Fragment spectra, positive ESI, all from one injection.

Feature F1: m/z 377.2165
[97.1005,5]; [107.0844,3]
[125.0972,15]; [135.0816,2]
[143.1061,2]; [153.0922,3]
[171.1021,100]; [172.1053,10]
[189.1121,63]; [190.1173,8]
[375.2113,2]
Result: Assigned ions: 189.1121 C9H17O4+, 171.1021 C9H15O3+, 125.0972 C8H13O+, 97.1005 C7H13+. The ion is C18H33O8+. Likely class: Fatty Acyls. (p = 1.00). Observed at 202 s.

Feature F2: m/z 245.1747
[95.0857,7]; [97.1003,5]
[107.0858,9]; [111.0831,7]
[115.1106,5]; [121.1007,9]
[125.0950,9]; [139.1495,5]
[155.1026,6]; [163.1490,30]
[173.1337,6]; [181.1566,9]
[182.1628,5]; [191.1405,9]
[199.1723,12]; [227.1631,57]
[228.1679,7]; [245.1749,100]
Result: Peaks explained: 227.1631 C13H23O3+, 163.1490 C12H19+, 121.1007 C9H13+. The ion is C13H25O4+. (p = 1.00). Observed at 286 s.
Possible structures for C13H24O4 [M+H]+ (probability): Brassylic acid, O=C(O)CCCCCCCCCCCC(=O)O: 0.19; none of these: 0.81

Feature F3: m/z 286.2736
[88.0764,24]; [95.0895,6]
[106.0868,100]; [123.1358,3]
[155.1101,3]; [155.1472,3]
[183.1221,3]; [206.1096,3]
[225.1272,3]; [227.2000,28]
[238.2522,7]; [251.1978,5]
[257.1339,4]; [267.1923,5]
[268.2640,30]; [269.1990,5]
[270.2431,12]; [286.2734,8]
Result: Fragment formulas: 270.2431 C16H32NO2+, 268.2640 C17H34NO+, 238.2522 C16H32N+, 227.2000 C14H27O2+, 106.0868 C4H12NO2+, 88.0764 C4H10NO+. The ion is C17H36NO2+. (p = 0.99). Observed at 325 s.
Possible structures for C17H35NO2 [M+H]+ (probability): 2-[2-hydroxyethyl(tridec-1-enyl)amino]ethanol, CCCCCCCCCCCC=CN(CCO)CCO: 0.23; none of these: 0.77

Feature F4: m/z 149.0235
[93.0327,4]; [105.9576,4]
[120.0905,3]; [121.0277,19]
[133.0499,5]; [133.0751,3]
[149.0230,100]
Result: Assigned ions: 121.0277 C7H5O2+, 93.0327 C6H5O+. The ion is C8H5O3+. (p = 1.00). Observed at 393 s.

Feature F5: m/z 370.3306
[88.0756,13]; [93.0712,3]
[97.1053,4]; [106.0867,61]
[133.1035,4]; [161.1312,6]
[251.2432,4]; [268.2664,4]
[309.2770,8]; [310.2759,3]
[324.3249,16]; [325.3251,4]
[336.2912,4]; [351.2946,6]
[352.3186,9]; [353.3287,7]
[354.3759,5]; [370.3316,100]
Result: Fragments: 324.3249 C21H42NO+, 106.0867 C4H12NO2+, 88.0756 C4H10NO+. The ion is C22H44NO3+. (p = 0.96). Observed at 422 s.

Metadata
Species: Homo sapiens
Mass spectrometer: maXis
Preparation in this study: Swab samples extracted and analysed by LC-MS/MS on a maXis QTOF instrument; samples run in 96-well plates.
Sample: material: skin of right hand
Study: Amazon skin and environmental samples
Tags: Amazon, skin, environment
Accession: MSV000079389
